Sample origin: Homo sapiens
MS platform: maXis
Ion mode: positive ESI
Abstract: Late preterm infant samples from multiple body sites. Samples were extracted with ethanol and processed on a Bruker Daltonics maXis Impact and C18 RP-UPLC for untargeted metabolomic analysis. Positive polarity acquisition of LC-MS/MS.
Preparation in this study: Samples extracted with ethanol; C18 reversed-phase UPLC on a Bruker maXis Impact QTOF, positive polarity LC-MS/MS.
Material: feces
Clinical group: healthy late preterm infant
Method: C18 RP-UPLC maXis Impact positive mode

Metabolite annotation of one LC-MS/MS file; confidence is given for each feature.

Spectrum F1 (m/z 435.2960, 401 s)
moz:155.0706; height:999; label:C8H11O3+
moz:266.2836; height:282
moz:163.1337; height:166; label:C8H19O3+
moz:111.0451; height:158; label:C6H7O2+
moz:89.0609; height:142; label:C4H9O2+
moz:157.0858; height:131; label:C8H13O3+
moz:145.1236; height:126; label:C8H17O2+
moz:317.1978; height:121; label:C16H29O6+
moz:105.0353; height:108
moz:261.1353; height:106; label:C12H21O6+
moz:173.0815; height:93; label:C8H13O4+
moz:107.0712; height:74; label:C4H11O3+
moz:217.1082; height:65; label:C10H17O5+
moz:255.1609; height:63
moz:284.2963; height:63
moz:156.0744; height:62
moz:267.2887; height:53
moz:155.0135; height:46
moz:101.0961; height:45; label:C6H13O+
moz:295.0734; height:44
moz:364.2607; height:44
moz:163.0779; height:43
Interpretation: Formula C22H42O8, ion [M+H]+. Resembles Bis[2-(2-butoxyethoxy)ethyl] hexandioate (CCCCOCCOCCOC(=O)CCCCC(=O)OCCOCCOCCCC) but not peak for peak; possibly an isomer.

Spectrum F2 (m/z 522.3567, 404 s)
moz:184.0734; height:999; label:C5H15NO4P+
moz:104.1075; height:219; label:C5H14NO+
moz:522.3560; height:197; label:precursor
moz:105.0347; height:142; label:C7H5O+
moz:163.0757; height:134; label:C10H11O2+
moz:503.1399; height:69
moz:185.0767; height:65
moz:362.1291; height:55
moz:86.0975; height:51; label:C5H12N+
moz:125.0002; height:47; label:C2H6O4P+
moz:339.2898; height:44; label:C21H39O3+
moz:487.1622; height:40
moz:504.3453; height:39
moz:504.1426; height:33
moz:348.1165; height:33
moz:493.1151; height:29
moz:475.1088; height:27
moz:301.1057; height:27
moz:258.1096; height:27
moz:399.1111; height:26
moz:505.3480; height:21
moz:105.1106; height:20
Interpretation: Lipid: LPC 18:1 (C26H52NO7P, [M+H]+).

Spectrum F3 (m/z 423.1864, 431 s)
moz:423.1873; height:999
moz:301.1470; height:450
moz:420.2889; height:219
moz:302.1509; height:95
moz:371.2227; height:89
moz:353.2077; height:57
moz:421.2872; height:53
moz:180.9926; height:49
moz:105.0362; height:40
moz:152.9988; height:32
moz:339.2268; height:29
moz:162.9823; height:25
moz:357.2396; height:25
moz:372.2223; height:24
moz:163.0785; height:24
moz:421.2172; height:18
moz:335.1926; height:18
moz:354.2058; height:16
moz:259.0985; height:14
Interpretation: No confident match or formula.

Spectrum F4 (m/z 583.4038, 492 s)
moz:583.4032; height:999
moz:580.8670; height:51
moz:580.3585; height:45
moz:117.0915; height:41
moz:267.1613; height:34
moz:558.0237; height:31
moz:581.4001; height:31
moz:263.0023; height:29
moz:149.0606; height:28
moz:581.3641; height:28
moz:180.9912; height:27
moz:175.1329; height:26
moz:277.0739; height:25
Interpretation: No confident match or formula.

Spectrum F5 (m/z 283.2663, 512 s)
moz:107.0872; height:999; label:C8H11+
moz:97.1021; height:648; label:C7H13+
moz:102.0934; height:554
moz:88.0788; height:463
moz:149.1335; height:442; label:C11H17+
moz:97.0668; height:424
moz:93.0712; height:389; label:C7H9+
moz:81.0712; height:379; label:C6H9+
moz:111.0838; height:330
moz:121.1010; height:326; label:C9H13+
moz:125.0957; height:322; label:C8H13O+
moz:135.1173; height:319; label:C10H15+
moz:83.0879; height:277
moz:139.1141; height:266
Interpretation: Ion formula C18H35O2+; adduct and structure open.

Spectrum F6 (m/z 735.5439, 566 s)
moz:184.0744; height:999
moz:117.0923; height:445; label:C6H13O2+
moz:175.1346; height:375
moz:108.0869; height:367
moz:87.0460; height:298; label:C4H7O2+
moz:157.1237; height:292; label:C9H17O2+
moz:115.0780; height:274
moz:99.0818; height:206; label:C6H11O+
moz:233.1757; height:170
moz:291.2198; height:116
moz:101.0972; height:97; label:C6H13O+
moz:137.1080; height:92
moz:185.0757; height:81
moz:309.2299; height:63
moz:365.1370; height:56
moz:234.1790; height:47
moz:425.3182; height:41
moz:367.2746; height:39
moz:158.1281; height:38
moz:505.3484; height:37
moz:445.2835; height:36
moz:159.1400; height:36
Interpretation: Ion formula C42H76N2O6P+; adduct and structure open.

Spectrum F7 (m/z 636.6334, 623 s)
moz:264.2705; height:999; label:C18H34N+
moz:282.2794; height:233; label:C18H36NO+
moz:265.2707; height:179
moz:250.2538; height:156; label:C17H32N+
moz:252.2688; height:121; label:C17H34N+
moz:618.6281; height:56
moz:283.2828; height:40
moz:620.6290; height:32
moz:633.4569; height:31
moz:251.2567; height:29
moz:267.2862; height:28
Interpretation: Fragments are those of a ceramide. Mass fits Cer 18:1;O2/23:0, C41H81NO3, as [M+H]+.

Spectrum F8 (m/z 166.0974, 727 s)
moz:124.0870; height:999; label:C6H10N3+ (loss of C2H2O)
moz:83.0609; height:168; label:C4H7N2+ (loss of C4H5NO)
moz:125.0844; height:124
moz:148.0857; height:72; label:C8H10N3+ (loss of H2O)
moz:122.0815; height:68
moz:123.0905; height:64; label:C7H11N2+ (loss of HNCO)
moz:108.0656; height:56
moz:147.0939; height:45
moz:107.0617; height:44; label:C6H7N2+ (loss of C2H5NO)
moz:150.0672; height:44; label:C7H8N3O+ (loss of CH4)
moz:126.0760; height:42
moz:123.0691; height:36
Interpretation: Ion C8H12N3O+, likely [M+H]+ of C8H11N3O; structure open. Class: Organonitrogen compounds.
Ranked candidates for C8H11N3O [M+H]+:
N-(4,6-dimethylpyrimidin-2-yl)acetamide, CC(=O)Nc1nc(C)cc(C)n1: 5%
N-(2,5-dimethylpyrimidin-4-yl)acetamide, CC(=O)Nc1nc(C)ncc1C (in silico): 5%
something else: 90%

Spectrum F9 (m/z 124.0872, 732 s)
moz:124.0871; height:999
moz:83.0620; height:360; label:C4H7N2+ (loss of C2H3N)
moz:107.0603; height:107; label:C6H7N2+ (loss of NH3)
moz:122.0843; height:33
moz:108.0678; height:33
moz:110.0841; height:23
moz:80.0477; height:17; label:C5H6N+ (loss of CH4N2)
moz:82.0676; height:15
Interpretation: Ion formula C6H10N3+; adduct and structure open. Class: Diazines.

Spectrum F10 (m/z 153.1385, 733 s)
moz:153.1386; height:999; label:precursor
moz:111.0927; height:113; label:C6H11N2+ (loss of C3H6)
moz:125.1058; height:69; label:C7H13N2+ (loss of C2H4)
moz:136.0955; height:68
moz:96.0808; height:64; label:C6H10N+ (loss of C3H7N)
moz:93.0460; height:50
moz:109.0761; height:48; label:C6H9N2+ (loss of C3H8)
moz:123.0932; height:44; label:C7H11N2+ (loss of C2H6)
moz:151.1237; height:43
moz:94.0652; height:39; label:C6H8N+ (loss of C3H9N)
moz:124.0878; height:39
moz:110.0743; height:38
moz:137.1028; height:36
moz:112.0880; height:27
Interpretation: Ion formula C9H17N2+; adduct and structure open.
